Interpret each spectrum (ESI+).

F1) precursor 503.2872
[86.0959,5] C5H12N+ | [100.0748,4] | [112.1119,9] C7H14N+ | [116.0708,19] C5H10NO2+ | [120.0811,18] C8H10N+
[126.1281,3] | [127.0849,3] | [159.0925,4] | [169.1329,28] C9H17N2O+ | [170.1359,3]
[197.1292,4] C10H17N2O2+ | [213.1596,100] C11H21N2O2+ | [214.1635,10] | [241.1554,32] | [242.1592,4]
[263.1382,20] C14H19N2O3+ | [264.1413,3] | [388.2219,3]
Call: The ion is C26H39N4O6+. Estimated probability 0.96. Eluted at 249 s.

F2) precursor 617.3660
[86.0965,8] C5H12N+ | [196.1443,15] C10H18N3O+ | [197.1288,23] C10H17N2O2+ | [214.1550,61] C10H20N3O2+ | [224.1389,20] C11H18N3O2+
[225.1237,9] C11H17N2O3+ | [242.1501,55] C11H20N3O3+ | [243.1532,7] | [263.1391,100] | [264.1425,15]
[337.2227,13] | [338.2102,12] C22H28NO2+ | [355.2340,45] | [356.2370,9] | [376.2235,12]
[477.9888,8] | [540.0047,20] | [558.0181,9]
Call: Likely formula C31H48N6O7 ([M+H]+, ion C31H49N6O7+). Likely class: Polypeptides. Estimated probability 0.98. Eluted at 251 s.

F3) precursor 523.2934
[70.0661,18] C4H8N+ | [86.0964,22] C5H12N+ | [120.0811,66] C8H10N+ | [121.0851,8] | [129.0647,5] C5H9N2O2+
[159.0933,5] | [166.0863,21] C9H12NO2+ | [183.1494,32] C10H19N2O+ | [211.1419,7] C11H19N2O2+ | [229.1557,7]
[233.1636,25] C14H21N2O+ | [234.1669,7] | [239.1144,9] | [240.0968,7] C10H14N3O4+ | [257.1263,7]
[261.1588,6] C15H21N2O2+ | [263.1384,100] C14H19N2O3+ | [264.1427,26]
Call: Likely formula C29H38N4O5 ([M+H]+, ion C29H39N4O5+). Estimated probability 0.94. Eluted at 251 s.
Ranked candidates for C29H38N4O5 [M+H]+: CCC(C)C(NC(=O)C(N)Cc1ccccc1)C(=O)N1CCCC1C(=O)NC(Cc1ccccc1)C(=O)O (in silico) (0.10); CC(C)CC(NC(=O)C(N)Cc1ccccc1)C(=O)N1CCCC1C(=O)NC(Cc1ccccc1)C(=O)O (in silico) (0.09); other (0.81)

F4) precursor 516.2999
[126.0219,100] C2H8NO3S+ | [147.1171,9] C11H15+ | [159.1164,19] C12H15+ | [161.1327,17] C12H17+ | [173.1330,8] C13H17+
[175.1486,9] C13H19+ | [177.1265,7] C12H17O+ | [199.1474,11] C15H19+ | [208.0632,16] C7H14NO4S+ | [213.1641,11]
[319.2420,16] | [337.2531,49] | [338.2550,12] | [355.2635,27] | [462.2679,32] C26H40NO4S+ (3 H2O lost)
[463.2702,12] | [480.2767,22] C26H42NO5S+ (2 H2O lost) | [481.2820,7]
Call: taurohyocholic acid, C26H45NO7S, [M+H]+, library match (level 2). SMILES CC(CCC(=O)NCCS(=O)(=O)O)C1CCC2C3C(O)C(O)C4CC(O)CCC4(C)C3CCC12C. (Steroids and steroid derivatives). Eluted at 254 s.

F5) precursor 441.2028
[117.0334,6] C8H5O+ | [145.0284,38] C9H5O2+ | [146.0316,4] | [149.0596,4] C9H9O2+ | [177.0546,100] C10H9O3+ feruloyl acylium
[178.0580,12] | [248.1286,3] C14H18NO3+ | [265.1546,8] C14H21N2O3+
Call: [M+H]+ of Diferuloyl putrescine (C24H28N2O6); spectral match. COc1cc(C=CC(=O)NCCCCNC(=O)C=Cc2ccc(O)c(OC)c2)ccc1O. Compound class: Benzenoids / Phenols. Eluted at 255 s.

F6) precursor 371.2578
[107.0854,40] C8H11+ | [119.0847,46] C9H11+ | [121.1016,36] C9H13+ | [133.1004,46] C10H13+ | [145.1008,52] C11H13+
[147.1176,44] C11H15+ | [157.1019,39] C12H13+ | [159.1168,28] C12H15+ | [171.1168,34] C13H15+ | [197.1313,31] C15H17+
[199.1483,29] C15H19+ | [211.1486,53] C16H19+ | [247.1698,52] C16H23O2+ | [265.0986,28] | [267.1138,40]
[353.1745,76] | [353.2465,100] C24H33O2+ (H2O lost) | [355.2621,56]
Call: The ion is C24H35O3+. Likely class: Steroids and steroid derivatives. Estimated probability 0.99. Eluted at 264 s.
Ranked candidates for C24H38O5 [M+H-2H2O]+: CC(CCC(=O)O)C1CCC2C3C(O)CC4CC(O)CCC4(C)C3C=C(O)C12C (0.17); other (0.83)

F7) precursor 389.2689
[95.0858,17] C7H11+ | [119.0848,25] C9H11+ | [121.0996,19] C9H13+ | [133.1008,26] C10H13+ | [135.1164,19] C10H15+
[147.1161,20] C11H15+ | [157.1017,41] C12H13+ | [159.1161,39] C12H15+ | [171.1181,26] C13H15+ | [197.1325,25] C15H17+
[209.1310,19] C16H17+ | [211.1459,28] C16H19+ | [228.0492,30] | [229.1596,20] C16H21O+ | [335.2379,58] C24H31O+ (3 H2O lost)
[353.2481,100] C24H33O2+ (2 H2O lost) | [354.2523,26] | [371.2583,55] C24H35O3+ (H2O lost)
Call: The ion is C24H37O4+. Likely class: Steroids and steroid derivatives. Estimated probability 1.00. Eluted at 267 s.

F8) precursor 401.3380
[72.0807,32] C4H10N+ | [95.0859,17] C7H11+ | [109.1010,24] C8H13+ | [121.1009,21] C9H13+ | [131.0853,15] C10H11+
[133.1019,16] C10H13+ | [195.1015,16] C11H15O3+ | [242.1751,19] C13H24NO3+ | [267.2335,17] C17H31O2+ | [317.2074,18]
[348.2906,47] C22H38NO2+ (2 H2O + NH3 lost) | [351.2378,25] | [365.3163,35] C22H41N2O2+ (2 H2O lost) | [366.3015,100] C22H40NO3+ (H2O + NH3 lost) | [367.3026,30]
[383.3257,84] C22H43N2O3+ (H2O lost) | [384.3159,34] | [401.3384,92] C22H45N2O4+ (precursor)
Call: Likely formula C22H44N2O4 ([M+H]+, ion C22H45N2O4+). Estimated probability 0.93. Eluted at 278 s.

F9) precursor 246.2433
[70.0650,4] | [88.0771,11] | [94.0734,1] | [97.0666,1] | [102.0921,5]
[106.0871,11] | [123.0808,2] | [124.0874,1] | [184.2076,2] | [200.1996,1] C12H26NO+ (C2H6O lost)
[202.2181,8] C12H28NO+ (C2H4O lost) | [221.0383,1] | [228.2316,28] C14H30NO+ (H2O lost) | [229.2345,4] | [246.2425,100] C14H32NO2+ (precursor)
Call: The ion is C14H32NO2+. Likely class: Fatty Acyls. Estimated probability 1.00. Eluted at 280 s.

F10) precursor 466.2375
[86.0965,19] C5H12N+ | [112.0754,13] C6H10NO+ | [124.1123,12] C8H14N+ | [126.1276,6] C8H16N+ | [139.0863,6] C7H11N2O+
[160.0780,10] C7H14NOS+ | [166.0864,6] C9H12NO2+ | [169.1330,23] C9H17N2O+ | [172.1155,6] C9H18NS+ | [181.1334,54] C10H17N2O+
[182.1373,6] | [209.1277,8] C11H17N2O2+ | [225.1597,100] C12H21N2O2+ | [226.1624,14] | [253.1548,16]
[273.1629,14] | [279.1698,20] | [317.1870,6]
Call: Likely formula C23H35N3O5S ([M+H]+, ion C23H36N3O5S+). Estimated probability 0.91. Eluted at 285 s.

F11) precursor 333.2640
[79.0539,24] C6H7+ | [81.0705,73] C6H9+ | [93.0699,71] C7H9+ | [95.0865,100] C7H11+ | [97.1007,26] C7H13+
[107.0850,54] C8H11+ | [109.1014,66] C8H13+ | [121.1008,57] C9H13+ | [123.1178,39] C9H15+ | [131.0849,32] C10H11+
[133.1008,33] C10H13+ | [135.1172,56] C10H15+ | [145.0999,23] C11H13+ | [147.1180,31] C11H15+ | [149.1322,36] C11H17+
[161.1326,37] C12H17+ | [261.2211,43] C18H29O+ (H8O4 lost) | [279.2310,58] C18H31O2+ (3 H2O lost)
Call: Likely formula C18H36O5 ([M+H]+, ion C18H37O5+). Likely class: Fatty Acyls. Estimated probability 0.97. Eluted at 288 s.

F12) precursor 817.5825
[159.1166,5] C12H15+ | [161.1324,3] | [173.1319,2] | [319.2423,3] | [337.2525,16] C24H33O+
[338.2561,4] | [343.2630,2] | [355.2631,100] C24H35O2+ | [356.2665,27] | [357.2692,3]
[373.2736,73] C24H37O3+ | [374.2768,19] | [375.2803,3] | [391.2836,6] C24H39O4+
Call: The ion is C48H81O10+. Likely class: Steroids and steroid derivatives. Estimated probability 1.00. Eluted at 299 s.
Ranked candidates for C24H40O5 [2M+H]+: cholic acid, CC(CCC(=O)O)C1CCC2C3C(O)CC4CC(O)CCC4(C)C3CC(O)C12C (0.30); other (0.70)

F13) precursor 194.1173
[65.0403,11] | [91.0537,9] C7H7+ | [92.0494,70] C6H6N+ | [93.0546,5] | [105.0697,7] C8H9+ (C3H7NO2 lost)
[106.0659,11] C7H8N+ (C4H8O2 lost) | [107.0490,14] C7H7O+ (C4H9NO lost) | [107.0857,7] C8H11+ (C3H5NO2 lost) | [115.0541,10] C9H7+ (C2H9NO2 lost) | [117.0688,10] C9H9+ (C2H7NO2 lost)
[118.0642,5] C8H8N+ (C3H8O2 lost) | [119.0717,10] | [132.0802,19] C9H10N+ (C2H6O2 lost) | [134.0961,48] C9H12N+ (C2H4O2 lost) | [135.0436,12] C8H7O2+ (C3H9N lost)
[152.1065,100] C9H14NO+ (C2H2O lost) | [153.1084,3] | [180.0984,4]
Call: The ion is C11H16NO2+. Likely class: Pyridines and derivatives. Estimated probability 1.00. Eluted at 299 s.

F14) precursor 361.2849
[81.0704,22] C6H9+ | [135.0805,26] C9H11O+ | [143.0856,34] C11H11+ | [147.0800,75] C10H11O+ | [151.0753,31] C9H11O2+
[157.1013,40] C12H13+ | [161.0961,38] C11H13O+ | [163.0754,55] C10H11O2+ | [171.1147,22] C13H15+ | [175.0758,57] C11H11O2+
[175.1105,37] C12H15O+ | [185.0957,28] C13H13O+ | [189.0911,29] C12H13O2+ | [203.1065,28] C13H15O2+ | [245.1895,46] C17H25O+
[273.1855,41] C18H25O2+ (C4H12N2 lost) | [344.2596,100] C22H34NO2+ (NH3 lost) | [361.2854,32] C22H37N2O2+ (precursor)
Call: The ion is C22H37N2O2+. Estimated probability 0.96. Eluted at 300 s.

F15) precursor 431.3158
[109.1012,22] C8H13+ | [119.0852,29] C9H11+ | [121.1014,24] C9H13+ | [133.1000,31] C10H13+ | [135.1168,22] C10H15+
[145.1008,33] C11H13+ | [147.1167,53] C11H15+ | [149.1317,21] C11H17+ | [159.1163,50] C12H15+ | [161.1327,54] C12H17+
[173.1313,33] C13H17+ | [185.1325,24] C14H17+ | [213.1641,30] C16H21+ | [227.1798,22] C17H23+ | [395.2941,29] C27H39O2+ (2 H2O lost)
[413.3050,100] C27H41O3+ (H2O lost) | [414.3073,30] | [429.2599,39]
Call: The ion is C27H43O4+. Likely class: Steroids and steroid derivatives. Estimated probability 1.00. Eluted at 303 s.

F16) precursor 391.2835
[105.0696,13] C8H9+ | [121.1007,10] C9H13+ | [131.0849,14] C10H11+ | [133.1005,26] C10H13+ | [135.1163,17] C10H15+
[145.1007,19] C11H13+ | [147.1165,18] C11H15+ | [159.1161,67] C12H15+ | [161.1320,19] C12H17+ | [173.1315,16] C13H17+
[177.1271,11] C12H17O+ | [195.1376,11] C12H19O2+ | [199.1473,18] C15H19+ | [213.1637,15] C16H21+ | [337.2514,20] C24H33O+ (3 H2O lost)
[355.2623,100] C24H35O2+ (2 H2O lost) | [356.2652,23] | [373.2726,22] C24H37O3+ (H2O lost)
Call: The ion is C24H39O4+. Likely class: Steroids and steroid derivatives. Estimated probability 1.00. Eluted at 304 s.

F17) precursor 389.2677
[105.0689,34] C8H9+ | [107.0855,43] C8H11+ | [109.1001,33] C8H13+ | [119.0855,41] C9H11+ | [121.1006,58] C9H13+
[133.0999,50] C10H13+ | [135.1147,52] C10H15+ | [143.0846,30] C11H11+ | [145.1009,47] C11H13+ | [147.1163,52] C11H15+
[149.1319,30] C11H17+ | [157.1012,33] C12H13+ | [159.1167,100] C12H15+ | [161.1333,55] C12H17+ | [199.1479,38] C15H19+
[211.1485,37] C16H19+ | [353.2477,55] C24H33O2+ (2 H2O lost) | [355.2614,88]
Call: The ion is C24H37O4+. Likely class: Steroids and steroid derivatives. Estimated probability 0.99. Eluted at 313 s.

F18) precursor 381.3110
[72.0813,9] C4H10N+ | [135.0804,16] C9H11O+ | [149.0956,12] C10H13O+ | [151.0750,54] C9H11O2+ | [163.0747,59] C10H11O2+
[165.0904,12] C10H13O2+ | [175.1114,18] C12H15O+ | [229.1937,11] | [247.2044,17] C17H27O+ | [257.1890,18]
[275.2006,40] | [292.2262,32] C18H30NO2+ (C4H11NO lost) | [346.2742,100] C22H36NO2+ (H2O + NH3 lost) | [347.2773,20] | [350.3052,10]
[363.3010,79] C22H39N2O2+ (H2O lost) | [364.2996,14] | [381.3098,15] C22H41N2O3+ (precursor)
Call: Tentative composition C22H41N2O3+. Estimated probability 0.55. Eluted at 314 s.

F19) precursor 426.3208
[145.1010,4] C11H13+ | [147.1171,3] C11H15+ | [159.1174,5] C12H15+ | [199.1481,4] C15H19+ | [213.1635,9] C16H21+
[227.1419,3] C16H19O+ | [227.1788,4] C17H23+ | [245.1536,8] | [247.1689,4] | [261.1850,3]
[273.1847,4] | [319.2407,3] | [337.2548,4] C24H33O+ (H11NO4 lost) | [355.2628,100] C24H35O2+ (H9NO3 lost) | [356.2657,28]
[357.2688,3] | [373.2736,9] C24H37O3+ (2 H2O + NH3 lost) | [411.2188,4]
Call: C24H40O5, [M+NH4]+: cholic acid or an isomer (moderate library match). CC(CCC(=O)O)C1CCC2C3C(O)CC4CC(O)CCC4(C)C3CC(O)C12C. (Lipids and lipid-like molecules / Steroids and steroid derivatives). Eluted at 319 s.

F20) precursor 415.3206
[107.0845,16] C8H11+ | [109.1020,13] C8H13+ | [119.0853,20] C9H11+ | [135.1166,13] C10H15+ | [145.0999,25] C11H13+
[147.1163,23] C11H15+ | [157.1006,18] C12H13+ | [159.1169,23] C12H15+ | [161.1322,13] C12H17+ | [173.1312,14] C13H17+
[199.1467,16] C15H19+ | [213.1628,35] C16H21+ | [215.1789,14] C16H23+ | [227.1802,20] C17H23+ | [241.1941,18] C18H25+
[289.2146,14] C19H29O2+ | [397.3091,100] C27H41O2+ (H2O lost) | [398.3120,27]
Call: C27H46O5, seen as [M+H-2H2O]+. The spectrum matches trihydroxycholestanoic acid, CC(CCCC(C)C1CCC2C3C(O)CC4CC(O)CCC4(C)C3CC(O)C12C)C(=O)O (MSI level 2). Class: Lipids and lipid-like molecules > Steroids and steroid derivatives. Eluted at 322 s.

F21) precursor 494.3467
[81.0718,5] | [85.0287,36] C4H5O2+ | [95.0861,6] C7H11+ | [123.0429,66] C7H7O2+ | [135.1157,6] C10H15+
[137.0579,8] C8H9O2+ | [144.1008,12] C7H14NO2+ | [149.0951,38] C10H13O+ | [150.0983,5] | [161.1305,4] C12H17+
[163.0735,6] C10H11O2+ | [177.0887,4] C11H13O2+ | [189.1289,5] C13H17O+ | [305.2470,20] C20H33O2+ | [333.2412,80] C21H33O3+
[334.2448,16] | [435.2728,14] C25H39O6+ (C3H9N lost) | [494.3449,100] C28H48NO6+ (precursor)
Call: [M+H]+ of CAR 21:4;O2, C28H47NO6 (rule-based lipid annotation). Eluted at 332 s.

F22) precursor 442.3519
[85.0287,76] C4H5O2+ | [86.0319,6] | [97.0991,5] C7H13+ | [109.1007,10] C8H13+ | [121.1014,11] C9H13+
[123.0417,8] | [123.0819,5] | [133.0995,5] C10H13+ | [135.1154,5] C10H15+ | [137.0568,5]
[144.1017,11] C7H14NO2+ | [149.0952,18] C10H13O+ | [149.1301,6] C11H17+ | [159.1156,6] C12H15+ | [161.1321,5] C12H17+
[175.1109,5] C12H15O+ | [189.1272,11] C13H17O+ | [442.3518,100] C25H48NO5+ (precursor)
Call: acylcarnitine; CAR 18:1;O; C25H47NO5; [M+H]+. Eluted at 338 s.

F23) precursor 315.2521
[67.0547,17] C5H7+ | [79.0546,18] C6H7+ | [81.0700,72] C6H9+ | [93.0697,33] C7H9+ | [95.0854,100] C7H11+
[105.0693,18] C8H9+ | [107.0853,34] C8H11+ | [109.1008,75] C8H13+ | [119.0852,26] C9H11+ | [121.1008,40] C9H13+
[123.1162,21] C9H15+ | [131.0847,21] C10H11+ | [133.1003,23] C10H13+ | [135.1163,42] C10H15+ | [145.1001,18] C11H13+
[147.1158,24] C11H15+ | [161.1319,24] C12H17+ | [261.2207,20] C18H29O+ (3 H2O lost)
Call: Likely formula C18H34O4 ([M+H]+, ion C18H35O4+). Estimated probability 0.88. Eluted at 341 s.
Ranked candidates for C18H34O4 [M+H]+: 18-hydroxy-(9,10)-epoxy-octadecanoate, O=C(O)CCCCCCCC1OC1CCCCCCCCO (0.11); other (0.89)

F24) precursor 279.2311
[67.0546,33] C5H7+ | [79.0546,35] C6H7+ | [81.0700,100] C6H9+ | [91.0537,40] C7H7+ | [93.0699,82] C7H9+
[95.0853,94] C7H11+ | [105.0698,27] C8H9+ | [107.0857,53] C8H11+ | [109.1008,55] C8H13+ | [119.0858,35] C9H11+
[121.1012,49] C9H13+ | [123.1162,16] C9H15+ | [131.0844,25] C10H11+ | [133.1011,22] C10H13+ | [135.1157,40] C10H15+
[145.1011,15] C11H13+ | [147.1166,17] C11H15+ | [161.1322,24] C12H17+
Call: [M+H]+ of FA 18:3, C18H30O2; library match, given at the level the spectrum supports. (fatty acid). Eluted at 342 s.

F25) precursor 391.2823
[95.0870,15] | [119.0850,28] C9H11+ | [121.1007,26] C9H13+ | [133.0999,32] C10H13+ | [135.1150,20] C10H15+
[145.1008,27] C11H13+ | [147.1166,18] C11H15+ | [157.0992,17] C12H13+ | [159.1176,27] C12H15+ | [173.1331,20] C13H17+
[179.0333,14] C9H7O4+ | [185.1315,18] C14H17+ | [199.1479,25] C15H19+ | [213.1608,26] C16H21+ | [215.1795,20] C16H23+
[319.2394,16] C24H31+ (H8O4 lost) | [337.2532,38] C24H33O+ (3 H2O lost) | [355.2636,100] C24H35O2+ (2 H2O lost)
Call: The ion is C24H39O4+. Likely class: Steroids and steroid derivatives. Estimated probability 1.00. Eluted at 343 s.

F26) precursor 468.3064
[86.0958,7] C5H12N+ | [104.1067,20] C5H14NO+ | [124.9990,7] C2H6O4P+ | [184.0723,100] C5H15NO4P+ | [185.0752,6]
[285.2420,6] C17H33O3+ | [450.2949,5] C22H45NO6P+ (H2O lost) | [468.3066,12] C22H47NO7P+ (precursor)
Call: Lipid: LPC 14:0 (C22H46NO7P, [M+H]+). Eluted at 362 s.

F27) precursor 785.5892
[175.1479,2] | [195.1374,3] | [215.1783,3] | [221.1514,3] | [243.2092,3]
[321.2568,3] | [337.2517,6] C24H33O+ | [338.2536,2] | [339.2667,9] C24H35O+ | [340.2708,2]
[355.2619,18] C24H35O2+ | [356.2657,7] | [357.2775,100] C24H37O2+ | [358.2807,26] | [359.2838,3]
[373.2722,8] C24H37O3+ | [374.2761,3] | [375.2871,3]
Call: The ion is C48H81O8+. Likely class: Steroids and steroid derivatives. Estimated probability 1.00. Eluted at 366 s.
Ranked candidates for C24H40O4 [2M+H]+: Deoxycholic acid, CC(CCC(=O)O)C1CCC2C3CCC4CC(O)CCC4(C)C3CC(O)C12C (0.30); ChenoDeoxyCholic acid, CC(CCC(=O)O)C1CCC2C3C(O)CC4CC(O)CCC4(C)C3CCC12C (0.13); Hyodeoxycholic acid, CC(CCC(=O)O)C1CCC2C3CC(O)C4CC(O)CCC4(C)C3CCC12C (0.05); CC(CCC(=O)O)C1CCC2C3CCC4CC(O)CCC4(C)C3C(O)CC12C (0.04); 1beta,3alpha-Dihydroxy-5beta-cholan-24-oic Acid, CC(CCC(=O)O)C1CCC2C3CCC4CC(O)CC(O)C4(C)C3CCC12C (0.03); other (0.45)

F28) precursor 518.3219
[86.0964,6] C5H12N+ | [104.1065,26] C5H14NO+ | [124.9990,7] C2H6O4P+ | [184.0724,100] C5H15NO4P+ | [185.0759,7]
[335.2574,3] | [500.3118,4] | [518.3218,13] C26H49NO7P+ (precursor)
Call: [M+H]+ of LPC 18:3, C26H48NO7P (rule-based lipid annotation). The chain is known only by its carbons and double bonds. Eluted at 367 s.

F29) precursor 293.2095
[81.0708,5] C6H9+ | [93.0688,3] C7H9+ | [97.0645,4] C6H9O+ | [105.0751,4] | [119.0838,5] C9H11+
[121.0640,7] C8H9O+ | [123.0801,10] C8H11O+ | [133.1013,4] C10H13+ | [147.1169,3] C11H15+ | [151.1126,7] C10H15O+
[164.1184,3] | [165.1270,4] C11H17O+ | [185.1309,3] | [237.1089,4] | [265.0151,5]
[266.9959,4] | [275.1969,4] C18H27O2+ (H2O lost) | [293.2100,100] C18H29O3+ (precursor)
Call: The ion is C18H29O3+. Estimated probability 0.97. Eluted at 369 s.

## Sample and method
Source: Mus musculus
Acquired on: maXis
Preparation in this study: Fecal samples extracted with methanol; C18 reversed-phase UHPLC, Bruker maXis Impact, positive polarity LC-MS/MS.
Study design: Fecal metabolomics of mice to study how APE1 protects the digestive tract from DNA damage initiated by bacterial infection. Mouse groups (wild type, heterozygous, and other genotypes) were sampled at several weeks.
Material: feces
Method: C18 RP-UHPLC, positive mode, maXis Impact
Extract: methanol
Dataset: SEED Mouse Fecal
Keywords: mouse, fecal, SEED
